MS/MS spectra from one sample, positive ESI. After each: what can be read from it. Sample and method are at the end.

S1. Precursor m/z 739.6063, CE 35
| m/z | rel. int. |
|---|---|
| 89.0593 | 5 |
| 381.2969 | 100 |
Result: Composition C42H84NaO8+; not identified further. Class: Glycerolipids. Retention time: 11.7 min.
Assigned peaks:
381.2969: C21H42NaO4+

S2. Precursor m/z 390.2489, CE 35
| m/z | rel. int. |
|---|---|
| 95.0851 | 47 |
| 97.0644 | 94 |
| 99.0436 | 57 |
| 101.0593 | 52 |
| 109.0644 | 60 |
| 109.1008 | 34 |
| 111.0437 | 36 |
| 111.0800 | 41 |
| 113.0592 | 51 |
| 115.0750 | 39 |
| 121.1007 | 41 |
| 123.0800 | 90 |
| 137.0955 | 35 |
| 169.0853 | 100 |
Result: Ion formula probably C19H36NO7+. Retention time: 12.6 min.
Assigned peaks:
169.0853: C9H13O3+
137.0955: C9H13O+
123.0800: C8H11O+
121.1007: C9H13+
115.0750: C6H11O2+
113.0592: C6H9O2+
111.0800: C7H11O+
111.0437: C6H7O2+
109.1008: C8H13+
109.0644: C7H9O+
101.0593: C5H9O2+
99.0436: C5H7O2+
97.0644: C6H9O+
95.0851: C7H11+

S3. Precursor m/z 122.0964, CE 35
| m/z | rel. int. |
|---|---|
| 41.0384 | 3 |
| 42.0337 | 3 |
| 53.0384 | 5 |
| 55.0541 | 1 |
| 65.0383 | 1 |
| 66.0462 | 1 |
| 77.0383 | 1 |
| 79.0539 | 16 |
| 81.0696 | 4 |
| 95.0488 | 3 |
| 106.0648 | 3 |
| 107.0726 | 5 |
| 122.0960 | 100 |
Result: Likely formula C8H11N ([M+H]+, ion C8H12N+). Class: Pyridines and derivatives. Retention time: 12.3 min.
Assigned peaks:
122.0960: C8H12N+ (precursor)
107.0726: C7H9N+•
106.0648: C7H8N+ (loss of CH4)
81.0696: C6H9+ (loss of C2H3N)
79.0539: C6H7+ (loss of C2H5N)
77.0383: C6H5+ (loss of C2H7N)
65.0383: C5H5+ (loss of C3H7N)
55.0541: C4H7+ (loss of C4H5N)
53.0384: C4H5+ (loss of C4H7N)
42.0337: C2H4N+ (loss of C6H8)
41.0384: C3H5+ (loss of C5H7N)
Candidates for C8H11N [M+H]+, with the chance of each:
2,4,6-Trimethylpyridine, Cc1cc(C)nc(C)c1 (0.28)
2,3,6-trimethylpyridine, Cc1ccc(C)c(C)n1 (0.15)
not listed (0.57)

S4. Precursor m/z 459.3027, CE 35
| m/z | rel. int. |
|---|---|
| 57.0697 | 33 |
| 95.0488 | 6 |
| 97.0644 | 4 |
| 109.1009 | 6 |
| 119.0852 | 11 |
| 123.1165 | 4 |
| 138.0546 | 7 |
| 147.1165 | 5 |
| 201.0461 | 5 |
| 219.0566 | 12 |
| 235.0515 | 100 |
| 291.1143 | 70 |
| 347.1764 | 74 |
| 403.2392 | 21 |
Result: Likely formula C28H43O3P ([M+H]+, ion C28H44O3P+). Class: Benzene and substituted derivatives. Retention time: 12.0 min.
Assigned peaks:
403.2392: C24H36O3P+ (loss of C4H8)
347.1764: C20H28O3P+
291.1143: C16H20O3P+
235.0515: C12H12O3P+
147.1165: C11H15+
123.1165: C9H15+
119.0852: C9H11+
109.1009: C8H13+
57.0697: C4H9+
Candidates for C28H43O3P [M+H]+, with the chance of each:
bis(2,4-ditert-butylphenyl) hydrogen phosphite, CC(C)(C)c1ccc(OP(O)Oc2ccc(C(C)(C)C)cc2C(C)(C)C)c(C(C)(C)C)c1 (0.15)
bis(3,4-ditert-butylphenyl) hydrogen phosphite, CC(C)(C)c1ccc(OP(O)Oc2ccc(C(C)(C)C)c(C(C)(C)C)c2)cc1C(C)(C)C (0.03)
not listed (0.82)

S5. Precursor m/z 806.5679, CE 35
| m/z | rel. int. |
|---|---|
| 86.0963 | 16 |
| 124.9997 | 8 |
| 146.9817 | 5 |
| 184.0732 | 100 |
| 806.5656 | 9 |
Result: Lipid PC 38:6 (C46H80NO8P, [M+H]+); chains and positions are not fixed. Retention time: 11.4 min.
Assigned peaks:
806.5656: C46H81NO8P+ (precursor)
184.0732: C5H15NO4P+
124.9997: C2H6O4P+
86.0963: C5H12N+

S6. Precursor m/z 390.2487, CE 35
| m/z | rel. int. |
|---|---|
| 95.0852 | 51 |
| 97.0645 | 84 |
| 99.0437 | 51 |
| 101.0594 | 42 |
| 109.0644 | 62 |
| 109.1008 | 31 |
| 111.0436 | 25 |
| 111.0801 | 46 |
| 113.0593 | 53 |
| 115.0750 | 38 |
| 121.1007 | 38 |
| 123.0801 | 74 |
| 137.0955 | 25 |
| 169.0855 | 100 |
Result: Ion formula probably C19H36NO7+. Retention time: 11.8 min.
Assigned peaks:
169.0855: C9H13O3+
137.0955: C9H13O+
123.0801: C8H11O+
121.1007: C9H13+
115.0750: C6H11O2+
113.0593: C6H9O2+
111.0801: C7H11O+
111.0436: C6H7O2+
109.1008: C8H13+
109.0644: C7H9O+
101.0594: C5H9O2+
99.0437: C5H7O2+
97.0645: C6H9O+
95.0852: C7H11+

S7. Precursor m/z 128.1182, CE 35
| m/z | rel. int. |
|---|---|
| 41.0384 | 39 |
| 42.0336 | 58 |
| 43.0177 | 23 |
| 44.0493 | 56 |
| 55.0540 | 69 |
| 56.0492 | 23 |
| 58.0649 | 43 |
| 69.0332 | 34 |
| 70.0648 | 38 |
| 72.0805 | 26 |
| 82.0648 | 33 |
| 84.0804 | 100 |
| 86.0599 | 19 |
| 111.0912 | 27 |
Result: Composition C6H14N3+; not identified further. Retention time: 11.4 min.
Assigned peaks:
111.0912: C6H11N2+ (loss of NH3)
84.0804: C5H10N+ (loss of CH4N2)
82.0648: C5H8N+ (loss of CH6N2)
72.0805: C4H10N+ (loss of C2H4N2)
70.0648: C4H8N+ (loss of C2H6N2)
58.0649: C3H8N+ (loss of C3H6N2)
56.0492: C3H6N+ (loss of C3H8N2)
55.0540: C4H7+ (loss of C2H7N3)
44.0493: C2H6N+ (loss of C4H8N2)
42.0336: C2H4N+ (loss of C4H10N2)
41.0384: C3H5+ (loss of C3H9N3)

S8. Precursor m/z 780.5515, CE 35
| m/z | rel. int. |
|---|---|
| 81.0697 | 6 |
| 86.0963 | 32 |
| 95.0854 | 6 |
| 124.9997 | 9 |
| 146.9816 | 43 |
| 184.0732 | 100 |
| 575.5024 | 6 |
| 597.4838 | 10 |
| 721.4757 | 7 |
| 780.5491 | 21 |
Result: Composition C42H80NNaO8P+; not identified further. Class: Glycerophospholipids. This ion alone may not settle the call. Retention time: 11.4 min.
Assigned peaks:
780.5491: C42H80NNaO8P+ (precursor)
721.4757: C39H71NaO8P+ (loss of C3H9N)
575.5024: C37H67O4+
146.9816: C2H5NaO4P+
95.0854: C7H11+
86.0963: C5H12N+
81.0697: C6H9+

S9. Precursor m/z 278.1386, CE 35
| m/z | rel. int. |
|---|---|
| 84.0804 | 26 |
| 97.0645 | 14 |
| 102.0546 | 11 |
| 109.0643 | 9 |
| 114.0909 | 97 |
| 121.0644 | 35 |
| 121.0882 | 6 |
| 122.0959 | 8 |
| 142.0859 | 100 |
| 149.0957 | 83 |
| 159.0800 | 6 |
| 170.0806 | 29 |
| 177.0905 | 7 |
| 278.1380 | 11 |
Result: Composition C15H20NO4+; not identified further. Class: Carboxylic acids and derivatives. Retention time: 12.6 min.
Assigned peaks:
278.1380: C15H20NO4+ (precursor)
177.0905: C11H13O2+
170.0806: C8H12NO3+
159.0800: C11H11O+
149.0957: C10H13O+
142.0859: C7H12NO2+
122.0959: C8H12N+
121.0644: C8H9O+
114.0909: C6H12NO+
109.0643: C7H9O+
102.0546: C4H8NO2+
97.0645: C6H9O+
84.0804: C5H10N+

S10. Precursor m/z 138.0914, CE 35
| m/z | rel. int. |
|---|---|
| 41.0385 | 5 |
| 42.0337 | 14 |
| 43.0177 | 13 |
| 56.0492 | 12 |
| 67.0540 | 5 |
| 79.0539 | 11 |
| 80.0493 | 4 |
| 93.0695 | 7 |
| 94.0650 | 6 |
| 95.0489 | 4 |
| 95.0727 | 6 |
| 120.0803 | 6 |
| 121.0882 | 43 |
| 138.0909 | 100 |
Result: Composition C8H12NO+; not identified further. Retention time: 12.0 min.
Assigned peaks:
138.0909: C8H12NO+ (precursor)
121.0882: C8H11N+•
120.0803: C8H10N+ (loss of H2O)
95.0489: C6H7O+ (loss of C2H5N)
94.0650: C6H8N+ (loss of C2H4O)
93.0695: C7H9+ (loss of CH3NO)
80.0493: C5H6N+ (loss of C3H6O)
79.0539: C6H7+ (loss of C2H5NO)
67.0540: C5H7+ (loss of C3H5NO)
56.0492: C3H6N+ (loss of C5H6O)
43.0177: C2H3O+ (loss of C6H9N)
42.0337: C2H4N+ (loss of C6H8O)
41.0385: C3H5+ (loss of C5H7NO)
Candidates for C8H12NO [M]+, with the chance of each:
1-hydroxy-2,4,6-trimethylpyridin-1-ium, Cc1cc(C)[n+](O)c(C)c1 (0.12)
1-hydroxy-2,3,6-trimethylpyridin-1-ium, Cc1ccc(C)[n+](O)c1C (0.08)
1-hydroxy-3,4,5-trimethylpyridin-1-ium, Cc1c[n+](O)cc(C)c1C (0.07)
1-hydroxy-2,4,5-trimethylpyridin-1-ium, Cc1cc(C)[n+](O)cc1C (0.03)
1-hydroxy-2,3,5-trimethylpyridin-1-ium, Cc1cc(C)c(C)[n+](O)c1 (0.03)
not listed (0.67)

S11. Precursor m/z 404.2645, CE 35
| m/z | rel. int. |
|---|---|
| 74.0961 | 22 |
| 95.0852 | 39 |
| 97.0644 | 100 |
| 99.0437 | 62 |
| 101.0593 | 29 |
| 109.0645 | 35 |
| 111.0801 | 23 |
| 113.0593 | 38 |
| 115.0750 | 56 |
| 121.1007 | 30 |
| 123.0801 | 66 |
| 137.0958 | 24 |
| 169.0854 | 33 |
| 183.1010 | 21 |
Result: Composition C20H38NO7+; not identified further. Retention time: 11.9 min.
Assigned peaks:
183.1010: C10H15O3+
169.0854: C9H13O3+
137.0958: C9H13O+
123.0801: C8H11O+
121.1007: C9H13+
115.0750: C6H11O2+
113.0593: C6H9O2+
111.0801: C7H11O+
109.0645: C7H9O+
101.0593: C5H9O2+
99.0437: C5H7O2+
97.0644: C6H9O+
95.0852: C7H11+

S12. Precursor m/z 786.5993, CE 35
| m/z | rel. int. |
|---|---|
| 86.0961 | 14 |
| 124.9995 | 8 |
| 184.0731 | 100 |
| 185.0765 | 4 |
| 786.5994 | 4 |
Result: Lipid: PC 36:2 (C44H84NO8P, [M+H]+). Retention time: 11.7 min.
Assigned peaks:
786.5994: C44H85NO8P+ (precursor)
184.0731: C5H15NO4P+
124.9995: C2H6O4P+
86.0961: C5H12N+

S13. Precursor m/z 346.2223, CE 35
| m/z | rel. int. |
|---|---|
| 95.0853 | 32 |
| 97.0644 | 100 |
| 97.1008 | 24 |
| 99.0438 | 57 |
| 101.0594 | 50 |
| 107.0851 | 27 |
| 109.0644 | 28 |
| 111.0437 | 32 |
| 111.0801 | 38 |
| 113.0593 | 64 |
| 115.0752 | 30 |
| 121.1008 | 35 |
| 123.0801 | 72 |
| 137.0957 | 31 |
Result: Composition C17H32NO6+; not identified further. Retention time: 12.0 min.
Assigned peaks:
137.0957: C9H13O+
123.0801: C8H11O+
121.1008: C9H13+
115.0752: C6H11O2+
113.0593: C6H9O2+
111.0801: C7H11O+
111.0437: C6H7O2+
109.0644: C7H9O+
107.0851: C8H11+
101.0594: C5H9O2+
99.0438: C5H7O2+
97.1008: C7H13+
97.0644: C6H9O+
95.0853: C7H11+

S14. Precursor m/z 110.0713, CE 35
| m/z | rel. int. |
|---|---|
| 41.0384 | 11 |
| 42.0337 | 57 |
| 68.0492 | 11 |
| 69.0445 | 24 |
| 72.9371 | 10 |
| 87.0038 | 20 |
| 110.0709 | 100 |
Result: Composition C5H8N3+; not identified further. Retention time: 11.4 min.
Assigned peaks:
110.0709: C5H8N3+ (precursor)
69.0445: C3H5N2+ (loss of C2H3N)
68.0492: C4H6N+ (loss of CH2N2)
42.0337: C2H4N+ (loss of C3H4N2)
41.0384: C3H5+ (loss of C2H3N3)

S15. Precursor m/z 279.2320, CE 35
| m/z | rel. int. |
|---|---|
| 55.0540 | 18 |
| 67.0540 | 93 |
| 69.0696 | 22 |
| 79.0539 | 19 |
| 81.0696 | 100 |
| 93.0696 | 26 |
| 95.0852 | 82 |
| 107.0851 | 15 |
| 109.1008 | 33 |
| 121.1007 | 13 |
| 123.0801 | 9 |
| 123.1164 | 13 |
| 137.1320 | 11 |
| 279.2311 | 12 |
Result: Composition C18H31O2+; not identified further. Class: Fatty Acyls. Retention time: 11.8 min.
Assigned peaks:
279.2311: C18H31O2+ (precursor)
137.1320: C10H17+
123.1164: C9H15+
123.0801: C8H11O+
121.1007: C9H13+
109.1008: C8H13+
107.0851: C8H11+
95.0852: C7H11+
93.0696: C7H9+
81.0696: C6H9+
79.0539: C6H7+
69.0696: C5H9+
67.0540: C5H7+
55.0540: C4H7+

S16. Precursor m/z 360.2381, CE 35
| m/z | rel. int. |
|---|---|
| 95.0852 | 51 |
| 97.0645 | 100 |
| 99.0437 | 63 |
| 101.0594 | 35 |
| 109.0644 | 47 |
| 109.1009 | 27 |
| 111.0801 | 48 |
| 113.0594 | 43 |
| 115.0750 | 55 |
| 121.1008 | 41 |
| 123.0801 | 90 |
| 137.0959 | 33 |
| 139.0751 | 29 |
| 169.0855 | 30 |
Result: Composition C18H34NO6+; not identified further. Retention time: 11.9 min.
Assigned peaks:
169.0855: C9H13O3+
139.0751: C8H11O2+
137.0959: C9H13O+
123.0801: C8H11O+
121.1008: C9H13+
115.0750: C6H11O2+
113.0594: C6H9O2+
111.0801: C7H11O+
109.1009: C8H13+
109.0644: C7H9O+
101.0594: C5H9O2+
99.0437: C5H7O2+
97.0645: C6H9O+
95.0852: C7H11+

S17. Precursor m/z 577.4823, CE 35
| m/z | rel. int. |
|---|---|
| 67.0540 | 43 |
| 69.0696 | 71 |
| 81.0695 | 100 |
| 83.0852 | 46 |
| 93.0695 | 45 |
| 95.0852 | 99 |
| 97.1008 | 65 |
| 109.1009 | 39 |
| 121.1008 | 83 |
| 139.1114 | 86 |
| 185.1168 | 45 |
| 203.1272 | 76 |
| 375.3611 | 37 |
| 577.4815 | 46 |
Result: Composition C36H65O5+; not identified further. Retention time: 11.7 min.
Assigned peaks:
577.4815: C36H65O5+ (precursor)
375.3611: C26H47O+
203.1272: C10H19O4+
185.1168: C10H17O3+
139.1114: C9H15O+
121.1008: C9H13+
109.1009: C8H13+
97.1008: C7H13+
95.0852: C7H11+
93.0695: C7H9+
83.0852: C6H11+
81.0695: C6H9+
69.0696: C5H9+
67.0540: C5H7+

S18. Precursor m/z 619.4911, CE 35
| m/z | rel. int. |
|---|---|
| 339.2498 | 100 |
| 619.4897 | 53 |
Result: Composition C36H68NaO6+; not identified further. Retention time: 12.1 min.
Assigned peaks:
619.4897: C36H68NaO6+ (precursor)
339.2498: C18H36NaO4+

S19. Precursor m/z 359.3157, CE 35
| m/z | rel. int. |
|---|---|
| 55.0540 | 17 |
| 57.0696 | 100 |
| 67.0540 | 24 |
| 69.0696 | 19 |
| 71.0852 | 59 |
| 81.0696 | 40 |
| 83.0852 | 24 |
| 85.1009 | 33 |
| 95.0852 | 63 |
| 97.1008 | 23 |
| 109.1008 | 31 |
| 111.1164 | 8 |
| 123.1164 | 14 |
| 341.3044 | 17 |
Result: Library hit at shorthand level: MG 18:0 | C21H42O4 | [M+H]+. Class: monoacylglycerol. Retention time: 11.6 min.
Assigned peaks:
341.3044: C21H41O3+ (loss of H2O)
123.1164: C9H15+
111.1164: C8H15+
109.1008: C8H13+
97.1008: C7H13+
95.0852: C7H11+
85.1009: C6H13+
83.0852: C6H11+
81.0696: C6H9+
71.0852: C5H11+
69.0696: C5H9+
67.0540: C5H7+
57.0696: C4H9+
55.0540: C4H7+

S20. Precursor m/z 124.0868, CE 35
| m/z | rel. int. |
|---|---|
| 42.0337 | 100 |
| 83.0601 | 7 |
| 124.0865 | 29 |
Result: Composition C6H10N3+; not identified further. Retention time: 11.5 min.
Assigned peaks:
124.0865: C6H10N3+ (precursor)
83.0601: C4H7N2+ (loss of C2H3N)
42.0337: C2H4N+ (loss of C4H6N2)

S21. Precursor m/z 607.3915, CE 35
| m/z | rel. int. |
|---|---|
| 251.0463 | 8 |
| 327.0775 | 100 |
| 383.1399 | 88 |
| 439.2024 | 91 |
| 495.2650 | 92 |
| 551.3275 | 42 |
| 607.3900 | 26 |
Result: Likely formula C38H55O4P ([M+H]+, ion C38H56O4P+). Class: Organic phosphoric acids and derivatives. Retention time: 12.2 min.
Assigned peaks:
607.3900: C38H56O4P+ (precursor)
551.3275: C34H48O4P+ (loss of C4H8)
495.2650: C30H40O4P+
439.2024: C26H32O4P+
383.1399: C22H24O4P+
327.0775: C18H16O4P+
251.0463: C12H12O4P+
Candidates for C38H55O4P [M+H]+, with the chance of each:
CC(C)(C)c1ccc(OP(=O)(Oc2ccc(C(C)(C)C)cc2C(C)(C)C)Oc2ccc(C(C)(C)C)cc2C(C)(C)C)cc1 (in silico) (0.15)
(2-tert-butylphenyl) bis(2,4-ditert-butylphenyl) phosphate, CC(C)(C)c1ccc(OP(=O)(Oc2ccccc2C(C)(C)C)Oc2ccc(C(C)(C)C)cc2C(C)(C)C)c(C(C)(C)C)c1 (0.14)
not listed (0.71)

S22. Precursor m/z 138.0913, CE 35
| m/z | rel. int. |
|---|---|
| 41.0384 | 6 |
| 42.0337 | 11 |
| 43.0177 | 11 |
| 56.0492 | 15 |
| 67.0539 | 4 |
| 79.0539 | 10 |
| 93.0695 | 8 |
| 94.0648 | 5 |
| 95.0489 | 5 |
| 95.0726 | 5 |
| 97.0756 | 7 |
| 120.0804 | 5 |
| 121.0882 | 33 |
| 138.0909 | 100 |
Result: Composition C8H12NO+; not identified further. Retention time: 12.4 min.
Assigned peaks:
138.0909: C8H12NO+ (precursor)
121.0882: C8H11N+•
120.0804: C8H10N+ (loss of H2O)
95.0489: C6H7O+ (loss of C2H5N)
94.0648: C6H8N+ (loss of C2H4O)
93.0695: C7H9+ (loss of CH3NO)
79.0539: C6H7+ (loss of C2H5NO)
67.0539: C5H7+ (loss of C3H5NO)
56.0492: C3H6N+ (loss of C5H6O)
43.0177: C2H3O+ (loss of C6H9N)
42.0337: C2H4N+ (loss of C6H8O)
41.0384: C3H5+ (loss of C5H7NO)
Candidates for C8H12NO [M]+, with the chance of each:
1-hydroxy-2,4,6-trimethylpyridin-1-ium, Cc1cc(C)[n+](O)c(C)c1 (0.12)
1-hydroxy-2,3,6-trimethylpyridin-1-ium, Cc1ccc(C)[n+](O)c1C (0.08)
1-hydroxy-3,4,5-trimethylpyridin-1-ium, Cc1c[n+](O)cc(C)c1C (0.07)
1-hydroxy-2,4,5-trimethylpyridin-1-ium, Cc1cc(C)[n+](O)cc1C (0.03)
1-hydroxy-2,3,5-trimethylpyridin-1-ium, Cc1cc(C)c(C)[n+](O)c1 (0.03)
not listed (0.67)

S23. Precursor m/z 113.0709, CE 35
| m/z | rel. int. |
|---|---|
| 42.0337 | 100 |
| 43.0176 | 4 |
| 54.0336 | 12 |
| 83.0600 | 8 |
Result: Likely formula C5H8N2O ([M+H]+, ion C5H9N2O+). Retention time: 12.1 min.
Assigned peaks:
83.0600: C4H7N2+ (loss of CH2O)
54.0336: C3H4N+ (loss of C2H5NO)
43.0176: C2H3O+ (loss of C3H6N2)
42.0337: C2H4N+ (loss of C3H5NO)
Candidates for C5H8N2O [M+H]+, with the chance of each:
(1-methylpyrazol-4-yl)methanol, Cn1cc(CO)cn1 (0.05)
(3-methylimidazol-4-yl)methanol, Cn1cncc1CO (0.05)
not listed (0.90)

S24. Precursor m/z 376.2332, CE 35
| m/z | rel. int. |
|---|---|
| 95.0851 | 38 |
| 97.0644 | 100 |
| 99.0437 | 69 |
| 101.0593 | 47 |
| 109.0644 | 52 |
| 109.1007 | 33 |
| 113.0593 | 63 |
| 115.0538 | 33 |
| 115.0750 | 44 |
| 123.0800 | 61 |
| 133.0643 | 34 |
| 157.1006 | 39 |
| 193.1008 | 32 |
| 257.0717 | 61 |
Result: Ion formula probably C18H34NO7+. Retention time: 11.9 min.
Assigned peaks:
193.1008: C15H13+
157.1006: C12H13+
133.0643: C9H9O+
123.0800: C8H11O+
115.0750: C6H11O2+
115.0538: C9H7+
113.0593: C6H9O2+
109.1007: C8H13+
109.0644: C7H9O+
101.0593: C5H9O2+
99.0437: C5H7O2+
97.0644: C6H9O+
95.0851: C7H11+

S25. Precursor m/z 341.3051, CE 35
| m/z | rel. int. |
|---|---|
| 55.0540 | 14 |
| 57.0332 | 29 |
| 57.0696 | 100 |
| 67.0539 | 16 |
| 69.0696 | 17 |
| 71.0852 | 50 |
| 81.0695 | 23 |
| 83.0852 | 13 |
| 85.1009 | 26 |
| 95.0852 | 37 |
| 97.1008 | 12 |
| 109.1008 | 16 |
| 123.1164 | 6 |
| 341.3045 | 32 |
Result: Composition C21H41O3+; not identified further. Class: Glycerolipids. Retention time: 11.6 min.
Assigned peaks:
341.3045: C21H41O3+ (precursor)
123.1164: C9H15+
109.1008: C8H13+
97.1008: C7H13+
95.0852: C7H11+
85.1009: C6H13+
83.0852: C6H11+
81.0695: C6H9+
71.0852: C5H11+
69.0696: C5H9+
67.0539: C5H7+
57.0696: C4H9+
57.0332: C3H5O+
55.0540: C4H7+

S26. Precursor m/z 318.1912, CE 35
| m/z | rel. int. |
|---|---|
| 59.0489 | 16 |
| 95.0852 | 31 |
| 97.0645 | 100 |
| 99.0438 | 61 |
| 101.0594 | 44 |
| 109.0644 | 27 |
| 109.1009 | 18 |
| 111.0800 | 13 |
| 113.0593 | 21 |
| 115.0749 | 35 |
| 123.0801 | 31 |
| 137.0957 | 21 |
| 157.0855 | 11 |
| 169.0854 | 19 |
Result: Likely formula C15H24O6 ([M+NH4]+, ion C15H28NO6+). Retention time: 11.5 min.
Assigned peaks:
169.0854: C9H13O3+
157.0855: C8H13O3+
137.0957: C9H13O+
123.0801: C8H11O+
115.0749: C6H11O2+
113.0593: C6H9O2+
111.0800: C7H11O+
109.1009: C8H13+
109.0644: C7H9O+
101.0594: C5H9O2+
99.0438: C5H7O2+
97.0645: C6H9O+
95.0852: C7H11+
59.0489: C3H7O+
Candidates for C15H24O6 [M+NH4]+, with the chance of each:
CC=COC1C(C2COC(C)(C)O2)OC2OC(C)(C)OC21 (0.11)
not listed (0.89)

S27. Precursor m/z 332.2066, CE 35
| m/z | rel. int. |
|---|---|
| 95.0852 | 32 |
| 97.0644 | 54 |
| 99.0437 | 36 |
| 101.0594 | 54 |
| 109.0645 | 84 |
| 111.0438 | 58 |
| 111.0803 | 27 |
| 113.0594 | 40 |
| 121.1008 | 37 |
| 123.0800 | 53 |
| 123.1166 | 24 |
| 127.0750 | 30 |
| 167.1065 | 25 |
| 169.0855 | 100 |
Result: Composition C16H30NO6+; not identified further. Retention time: 11.9 min.
Assigned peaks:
169.0855: C9H13O3+
167.1065: C10H15O2+
127.0750: C7H11O2+
123.1166: C9H15+
123.0800: C8H11O+
121.1008: C9H13+
113.0594: C6H9O2+
111.0803: C7H11O+
111.0438: C6H7O2+
109.0645: C7H9O+
101.0594: C5H9O2+
99.0437: C5H7O2+
97.0644: C6H9O+
95.0852: C7H11+

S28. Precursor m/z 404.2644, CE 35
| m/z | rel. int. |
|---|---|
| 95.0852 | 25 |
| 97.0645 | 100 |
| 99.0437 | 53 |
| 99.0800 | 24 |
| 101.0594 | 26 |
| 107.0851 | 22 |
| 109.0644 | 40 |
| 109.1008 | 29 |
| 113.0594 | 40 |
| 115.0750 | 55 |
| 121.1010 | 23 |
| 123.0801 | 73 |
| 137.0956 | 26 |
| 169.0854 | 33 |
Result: Composition C20H38NO7+; not identified further. Retention time: 11.5 min.
Assigned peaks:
169.0854: C9H13O3+
137.0956: C9H13O+
123.0801: C8H11O+
121.1010: C9H13+
115.0750: C6H11O2+
113.0594: C6H9O2+
109.1008: C8H13+
109.0644: C7H9O+
107.0851: C8H11+
101.0594: C5H9O2+
99.0800: C6H11O+
99.0437: C5H7O2+
97.0645: C6H9O+
95.0852: C7H11+

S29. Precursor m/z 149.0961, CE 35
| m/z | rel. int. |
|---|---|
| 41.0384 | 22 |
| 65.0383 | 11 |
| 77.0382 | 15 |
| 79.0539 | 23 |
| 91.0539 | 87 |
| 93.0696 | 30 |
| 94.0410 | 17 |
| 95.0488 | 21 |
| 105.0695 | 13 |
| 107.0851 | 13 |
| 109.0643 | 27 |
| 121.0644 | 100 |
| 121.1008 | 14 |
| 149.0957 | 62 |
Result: Composition C10H13O+; not identified further. Possibly formed in the source. Retention time: 12.6 min.
Assigned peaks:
149.0957: C10H13O+ (precursor)
121.1008: C9H13+ (loss of CO)
121.0644: C8H9O+ (loss of C2H4)
109.0643: C7H9O+ (loss of C3H4)
107.0851: C8H11+ (loss of C2H2O)
105.0695: C8H9+ (loss of C2H4O)
95.0488: C6H7O+ (loss of C4H6)
94.0410: C6H6O+•
93.0696: C7H9+ (loss of C3H4O)
91.0539: C7H7+ (loss of C3H6O)
79.0539: C6H7+ (loss of C4H6O)
77.0382: C6H5+ (loss of C4H8O)
65.0383: C5H5+ (loss of C5H8O)
41.0384: C3H5+

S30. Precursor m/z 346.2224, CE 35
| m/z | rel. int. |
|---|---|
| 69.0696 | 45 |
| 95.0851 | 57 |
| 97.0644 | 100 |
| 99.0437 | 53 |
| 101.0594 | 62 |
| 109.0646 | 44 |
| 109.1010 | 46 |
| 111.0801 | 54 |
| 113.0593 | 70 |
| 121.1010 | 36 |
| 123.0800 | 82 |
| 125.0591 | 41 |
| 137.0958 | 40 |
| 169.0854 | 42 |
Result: Composition C17H32NO6+; not identified further. Retention time: 11.5 min.
Assigned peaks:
169.0854: C9H13O3+
137.0958: C9H13O+
125.0591: C7H9O2+
123.0800: C8H11O+
121.1010: C9H13+
113.0593: C6H9O2+
111.0801: C7H11O+
109.1010: C8H13+
109.0646: C7H9O+
101.0594: C5H9O2+
99.0437: C5H7O2+
97.0644: C6H9O+
95.0851: C7H11+
69.0696: C5H9+

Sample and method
Organism: Homo sapiens
Mass spectrometer: Thermo Orbitrap Fusion Lumos Tribrid
Clinical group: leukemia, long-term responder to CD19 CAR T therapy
Time: day 28 after CAR T infusion
Method: reversed-phase positive
Material: bone marrow serum
Treatment: CD19 CAR T cell therapy
Sample metadata: sample source: Bone marrow serum
Data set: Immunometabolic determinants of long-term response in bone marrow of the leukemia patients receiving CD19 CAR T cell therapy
